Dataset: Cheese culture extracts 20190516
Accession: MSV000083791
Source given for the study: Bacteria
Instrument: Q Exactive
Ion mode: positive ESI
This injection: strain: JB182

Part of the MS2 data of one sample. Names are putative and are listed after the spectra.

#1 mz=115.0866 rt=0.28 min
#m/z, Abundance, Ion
70.066, 100, C4H8N+ (loss of CH3NO)
97.076, 13, C5H9N2+ (loss of H2O)
98.060, 12, C5H8NO+ (loss of NH3)
115.087, 81, C5H11N2O+ precursor
#2 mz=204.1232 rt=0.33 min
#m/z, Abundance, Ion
60.081, 17, C3H10N+
85.029, 100, C4H5O2+
144.102, 4, 
145.050, 16, C6H9O4+ (loss of C3H9N)
204.123, 40, C9H18NO4+ precursor
#3 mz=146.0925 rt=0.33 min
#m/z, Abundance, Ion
60.056, 16, 
86.060, 41, C4H8NO+ (loss of CH4N2O)
87.044, 69, C4H7O2+ (loss of CH5N3)
104.071, 21, C4H10NO2+ (loss of CH2N2)
111.055, 8, C5H7N2O+ (loss of H2O + NH3)
128.082, 13, C5H10N3O+ (loss of H2O)
129.066, 5, C5H9N2O2+ (loss of NH3)
146.092, 100, C5H12N3O2+ precursor
#4 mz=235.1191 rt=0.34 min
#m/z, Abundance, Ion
70.065, 10, C4H8N+
82.053, 2, 
83.061, 1, 
110.071, 25, C5H8N3+
138.053, 1, 
138.066, 2, C6H8N3O+ (loss of C5H7NO)
162.103, 7, C9H12N3+ (loss of C2H3NO2)
166.061, 6, C7H8N3O2+ (loss of C4H7N)
190.098, 1, C10H12N3O+ (loss of CH3NO)
207.124, 5, C10H15N4O+ (loss of CO)
217.109, 2, C11H13N4O+ (loss of H2O)
235.119, 100, C11H15N4O2+ precursor
#5 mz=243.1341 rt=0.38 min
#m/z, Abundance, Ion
70.066, 6, C4H8N+
72.081, 2, C4H10N+
84.081, 33, C5H10N+
84.960, 2, 
86.097, 13, C5H12N+
99.092, 2, C5H11N2+
100.076, 48, C5H10NO+
112.076, 2, C6H10NO+
128.071, 2, C6H10NO2+
129.102, 2, C6H13N2O+
139.087, 2, C7H11N2O+
144.066, 17, C6H10NO3+ (loss of C5H9NO)
165.102, 7, C9H13N2O+ (loss of C2H6O3)
167.082, 2, C8H11N2O2+ (loss of C3H8O2)
167.118, 5, C9H15N2O+ (loss of C2H4O3)
175.120, 2, 
179.118, 2, 
180.102, 5, C10H14NO2+ (loss of CH5NO2)
181.134, 3, C10H17N2O+ (loss of CH2O3)
183.113, 2, 
184.097, 2, 
197.129, 5, C10H17N2O2+ (loss of CH2O2)
198.053, 7, 
209.092, 5, C10H13N2O3+ (loss of CH6O)
211.108, 11, C10H15N2O3+ (loss of CH4O)
225.064, 12, 
225.123, 7, C11H17N2O3+ (loss of H2O)
226.119, 2, 
243.134, 100, C11H19N2O4+ precursor
#6 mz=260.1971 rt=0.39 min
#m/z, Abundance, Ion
84.081, 100, C5H10N+
86.097, 12, C5H12N+
101.107, 5, C5H13N2+
129.102, 21, C6H13N2O+
130.050, 6, C5H8NO3+
130.086, 6, C6H12NO2+
147.077, 10, C5H11N2O3+
147.113, 15, C6H15N2O2+
243.171, 12, C12H23N2O3+ (loss of NH3)
260.197, 23, C12H26N3O3+ precursor
#7 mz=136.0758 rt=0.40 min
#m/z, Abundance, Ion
91.054, 100, C7H7+ (loss of CH3NO)
118.065, 5, C8H8N+ (loss of H2O)
119.049, 58, C8H7O+ (loss of NH3)
136.076, 66, C8H10NO+ precursor
#8 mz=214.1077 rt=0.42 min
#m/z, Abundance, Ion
70.065, 3, C4H8N+
71.069, 1, 
72.081, 2, C4H10N+
82.065, 1, C5H8N+
84.081, 2, C5H10N+
86.097, 1, C5H12N+
98.096, 1, C6H12N+
99.092, 1, 
116.071, 1, C5H10NO2+ (loss of C5H6O2)
118.065, 1, 
124.076, 9, C7H10NO+ (loss of C3H6O3)
127.087, 6, 
136.062, 1, 
136.076, 1, C8H10NO+ (loss of C2H6O3)
138.091, 3, C8H12NO+ (loss of C2H4O3)
150.091, 15, C9H12NO+ (loss of CH2O2 + H2O)
154.086, 1, 
155.082, 2, 
166.086, 11, C9H12NO2+ (loss of CH4O2)
168.102, 7, C9H14NO2+ (loss of CH2O2)
170.094, 1, 
173.069, 1, 
178.086, 3, C10H12NO2+ (loss of 2 H2O)
184.097, 1, C9H14NO3+ (loss of CH2O)
196.097, 6, C10H14NO3+ (loss of H2O)
197.092, 8, 
214.108, 100, C10H16NO4+ precursor
#9 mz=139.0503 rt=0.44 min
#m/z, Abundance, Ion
55.055, 2, 
56.965, 4, 
69.070, 28, 
70.065, 12, 
82.065, 6, 
84.081, 22, 
93.045, 10, C5H5N2+ (loss of CH2O2)
94.065, 4, 
95.060, 16, C5H7N2+ (loss of CO2)
96.081, 3, 
97.040, 10, C4H5N2O+ (loss of C2H2O)
111.092, 30, 
112.076, 18, 
121.040, 76, C6H5N2O+ (loss of H2O)
139.050, 100, C6H7N2O2+ precursor
#10 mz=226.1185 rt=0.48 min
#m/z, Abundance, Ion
70.066, 58, C4H8N+
84.045, 12, C4H6NO+
125.071, 4, 
181.097, 41, C9H13N2O2+ (loss of CH3NO)
208.145, 6, 
209.092, 100, C10H13N2O3+ (loss of NH3)
209.127, 19, 
226.122, 3, 
#11 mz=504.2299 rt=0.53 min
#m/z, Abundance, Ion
70.066, 5, C4H8N+
84.045, 15, C4H6NO+
86.097, 70, C5H12N+
88.039, 5, C3H6NO2+
101.071, 6, C4H9N2O+
102.055, 8, C4H8NO2+
130.050, 47, C5H8NO3+
147.077, 100, C5H11N2O3+
181.061, 15, C8H9N2O3+
199.071, 8, C8H11N2O4+
217.082, 45, C8H13N2O5+
243.134, 6, C11H19N2O4+
245.077, 59, C9H13N2O6+
260.161, 37, C11H22N3O4+
358.161, 5, C15H24N3O7+
#12 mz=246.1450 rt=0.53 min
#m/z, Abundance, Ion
69.070, 21, C5H9+
70.029, 5, C3H4NO+
85.040, 6, C3H5N2O+
86.097, 37, C5H12N+
87.055, 62, C3H7N2O+
98.024, 8, C4H4NO2+
110.024, 24, C5H4NO2+
113.107, 10, C6H13N2+
124.039, 6, C6H6NO2+
132.102, 21, C6H14NO2+
141.102, 65, C7H13N2O+
155.118, 10, C8H15N2O+ (loss of C2H5NO3)
166.086, 100, C9H12NO2+ (loss of CH8N2O2)
169.097, 8, C8H13N2O2+ (loss of C2H7NO2)
182.101, 8, 
183.113, 14, C9H15N2O2+ (loss of CH5NO2)
187.108, 59, C8H15N2O3+ (loss of C2H5NO)
200.139, 24, C9H18N3O2+ (loss of CH2O2)
211.108, 9, C10H15N2O3+ (loss of H2O + NH3)
212.092, 83, 
228.134, 4, 
229.118, 29, C10H17N2O4+ (loss of NH3)
246.144, 5, C10H20N3O4+ precursor
#13 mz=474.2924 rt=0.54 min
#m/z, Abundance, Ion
60.045, 4, C2H6NO+
72.081, 17, C4H10N+
74.060, 3, 
84.045, 4, C4H6NO+
84.081, 100, C5H10N+
86.097, 23, C5H12N+
101.107, 13, C5H13N2+
102.055, 5, C4H8NO2+
118.086, 8, C5H12NO2+
120.066, 9, C4H10NO3+
120.081, 7, C8H10N+
129.102, 86, C6H13N2O+
183.113, 5, C9H15N2O2+
183.149, 9, C10H19N2O+
189.087, 7, C7H13N2O4+
201.124, 6, C9H17N2O3+
207.097, 4, 
213.123, 3, 
217.155, 6, C10H21N2O3+
222.124, 6, C11H16N3O2+
229.118, 5, C10H17N2O4+
240.135, 28, C11H18N3O3+
241.119, 5, C11H17N2O4+
258.145, 8, C11H20N3O4+
339.203, 6, C16H27N4O4+
357.214, 10, C16H29N4O5+
474.293, 41, C21H40N5O7+ precursor
#14 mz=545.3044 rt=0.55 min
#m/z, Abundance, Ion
60.056, 9, 
70.066, 41, C4H8N+
71.050, 3, C4H7O+
84.045, 8, C4H6NO+
84.081, 4, C5H10N+
86.097, 4, C5H12N+
88.076, 2, C4H10NO+
101.071, 5, C4H9N2O+
102.055, 4, C4H8NO2+
112.087, 30, C5H10N3+
115.087, 5, C5H11N2O+
129.066, 4, C5H9N2O2+
132.102, 4, C6H14NO2+
140.082, 10, C6H10N3O+
147.077, 2, C5H11N2O3+
157.109, 13, C6H13N4O+
197.129, 4, C10H17N2O2+
199.108, 7, C9H15N2O3+
226.119, 6, C10H16N3O3+
227.103, 5, C10H15N2O4+
240.098, 4, C10H14N3O4+
241.130, 52, C10H17N4O3+
242.150, 7, C11H20N3O3+
243.134, 5, 
252.097, 2, C11H14N3O4+
258.156, 3, C10H20N5O3+
269.125, 15, C11H17N4O4+
286.151, 8, C11H20N5O4+
287.135, 5, C11H19N4O5+
304.162, 4, C11H22N5O5+
397.183, 2, C16H25N6O6+
414.209, 2, C16H28N7O6+
415.194, 14, C16H27N6O7+
432.221, 27, C16H30N7O7+
528.278, 9, C22H38N7O8+ (loss of NH3)
545.305, 100, C22H41N8O8+ precursor
#15 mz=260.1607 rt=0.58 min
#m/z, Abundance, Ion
70.066, 5, C4H8N+
83.061, 50, C4H7N2+
84.045, 49, C4H6NO+
84.081, 71, C5H10N+
86.097, 67, C5H12N+
101.071, 12, C4H9N2O+
129.066, 8, C5H9N2O2+
129.102, 17, C6H13N2O+
130.050, 6, C5H8NO3+
130.086, 6, C6H12NO2+
132.102, 53, C6H14NO2+
141.066, 5, C6H9N2O2+
147.077, 11, C5H11N2O3+
147.113, 12, C6H15N2O2+
196.145, 18, C10H18N3O+ (loss of CH2O2 + H2O)
197.129, 57, C10H17N2O2+ (loss of CH5NO2)
225.124, 5, C11H17N2O3+ (loss of H2O + NH3)
242.150, 100, C11H20N3O3+ (loss of H2O)
243.134, 38, C11H19N2O4+ (loss of NH3)
243.170, 8, 
#16 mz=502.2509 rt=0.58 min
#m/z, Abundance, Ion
70.066, 100, C4H8N+
86.097, 16, C5H12N+
148.061, 15, C5H10NO4+
183.149, 93, C10H19N2O+
211.144, 22, C11H19N2O2+
217.082, 4, 
235.093, 5, C8H15N2O6+
268.166, 9, C13H22N3O3+
274.104, 4, C10H16N3O6+
292.114, 4, 
355.198, 5, C16H27N4O5+
502.251, 16, C21H36N5O9+ precursor
#17 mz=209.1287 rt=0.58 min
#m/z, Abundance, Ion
70.066, 5, C4H8N+
84.045, 1, 
94.065, 1, 
136.112, 1, 
149.108, 19, C9H13N2+ (loss of C2H4O2)
165.139, 5, C10H17N2+ (loss of CO2)
177.102, 1, 
181.097, 3, C9H13N2O2+ (loss of C2H4)
191.118, 36, C11H15N2O+ (loss of H2O)
209.129, 100, C11H17N2O2+ precursor
#18 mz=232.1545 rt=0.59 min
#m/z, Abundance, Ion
60.081, 9, C3H10N+
85.029, 100, C4H5O2+
173.081, 16, C8H13O4+ (loss of C3H9N)
232.155, 28, C11H22NO4+ precursor

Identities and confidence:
1 (115.0866): Ion formula C5H11N2O+; adduct and structure open. Class: Carboxylic acids and derivatives.
Structure candidates, most likely first: 3-aminopiperidin-2-one, NC1CCCNC1=O as [M+H]+ 0.38 | Ornithine, NCCCC(N)C(=O)O as [M+H-H2O]+ 0.25 | not listed 0.37
2 (204.1232): Ion formula C9H18NO4+; adduct and structure open. Class: Carboxylic acids and derivatives.
3 (146.0925): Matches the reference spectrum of 4-guanidinobutanoic acid. Formula C5H11N3O2, ion [M+H]+, structure O=C(O)CCCNC(=N)N. Compound class: Organic acids and derivatives / Carboxylic acids and derivatives.
4 (235.1191): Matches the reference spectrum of Cyclo(his-pro). Formula C11H14N4O2, ion [M+H]+, structure n1c[nH]c(CC2NC(=O)C3CCCN3C2=O)c1. (Organic acids and derivatives > Carboxylic acids and derivatives)
5 (243.1341): Ion formula C11H19N2O4+; adduct and structure open. Class: Carboxylic acids and derivatives.
Structure candidates for C11H20N2O5 [M+H-H2O]+, most likely first: 2-(5-aminopentanoylamino)hexanedioic acid, NCCCCC(=O)NC(CCCC(=O)O)C(=O)O 0.25 | not listed 0.75
6 (260.1971): H-Lys-Leu-OH, CC(C)CC(NC(=O)C(N)CCCCN)C(=O)O or a close isomer (C12H25N3O3, [M+H]+). Class: Carboxylic acids and derivatives.
Structure candidates for C12H25N3O3 [M+H]+, most likely first: H-Lys-Leu-OH, CC(C)CC(NC(=O)C(N)CCCCN)C(=O)O 0.47 | Lysyl-Isoleucine, CCC(C)C(NC(=O)C(N)CCCCN)C(=O)O 0.04 | not listed 0.49
7 (136.0758): Ion formula C8H10NO+; adduct and structure open. May be an in-source fragment.
8 (214.1077): Likely formula C10H15NO4 ([M+H]+, ion C10H16NO4+).
9 (139.0503): Likely formula C6H6N2O2 ([M+H]+, ion C6H7N2O2+).
Structure candidates for C6H6N2O2 [M+H]+, most likely first: 2-aminonicotinic acid, Nc1ncccc1C(=O)O 0.14 | Urocanic acid, O=C(O)C=Cc1cnc[nH]1 0.13 | 4-aminonicotinic acid, Nc1ccncc1C(=O)O 0.05 | not listed 0.68
10 (226.1185): Likely formula C10H15N3O3 ([M+H]+, ion C10H16N3O3+). Class: Carboxylic acids and derivatives.
Structure candidates for C10H15N3O3 [M+H]+, most likely first: NC(=O)CCC1NC(=O)C2CCCN2C1=O (in silico) 0.20 | NC(=O)C1CCC(=O)N2CCCC2C(=O)N1 0.04 | NC(=O)C1CCCN1C(=O)C1CCC(=O)N1 0.03 | not listed 0.73
11 (504.2299): Likely formula C20H33N5O10 ([M+H]+, ion C20H34N5O10+). Class: Polypeptides.
Structure candidates for C20H33N5O10 [M+H]+, most likely first: CC(C)CC(NC(=O)C(CCC(=O)O)NC(=O)C(N)CC(=O)O)C(=O)NC(CCC(N)=O)C(=O)O (in silico) 0.11 | CCC(C)C(NC(=O)C(CCC(=O)O)NC(=O)C(N)CC(=O)O)C(=O)NC(CCC(N)=O)C(=O)O (in silico) 0.03 | not listed 0.86
12 (246.1450): Likely formula C10H19N3O4 ([M+H]+, ion C10H20N3O4+). Class: Carboxylic acids and derivatives.
Structure candidates for C10H19N3O4 [M+H]+, most likely first: Asparaginyl-Isoleucine, CCC(C)C(NC(=O)C(N)CC(N)=O)C(=O)O 0.18 | Asn-Leu, CC(C)CC(NC(=O)C(N)CC(N)=O)C(=O)O 0.04 | not listed 0.78
13 (474.2924): Likely formula C21H39N5O7 ([M+H]+, ion C21H40N5O7+).
Structure candidates for C21H39N5O7 [M+H]+, most likely first: CC(C)C(NC(=O)C(NC(=O)C(CCC(=O)O)NC(=O)C(N)CCCCN)C(C)C)C(=O)O (in silico) 0.19 | not listed 0.81
14 (545.3044): Likely formula C22H40N8O8 ([M+H]+, ion C22H41N8O8+). Class: Polypeptides.
15 (260.1607): Ion formula C11H22N3O4+; adduct and structure open. Class: Carboxylic acids and derivatives.
16 (502.2509): Likely formula C21H35N5O9 ([M+H]+, ion C21H36N5O9+). Class: Polypeptides.
Structure candidates for C21H35N5O9 [M+H]+, most likely first: CCC(C)C(NC(=O)C1CCCN1)C(=O)NCC(=O)NC(CO)C(=O)NC(CCC(=O)O)C(=O)O (in silico) 0.07 | CC(C)CC(NC(=O)C1CCCN1)C(=O)NCC(=O)NC(CO)C(=O)NC(CCC(=O)O)C(=O)O (in silico) 0.03 | not listed 0.90
17 (209.1287): Ion formula C11H17N2O2+; adduct and structure open.
18 (232.1545): Lipid: CAR 4:0 (C11H21NO4, [M+H]+).
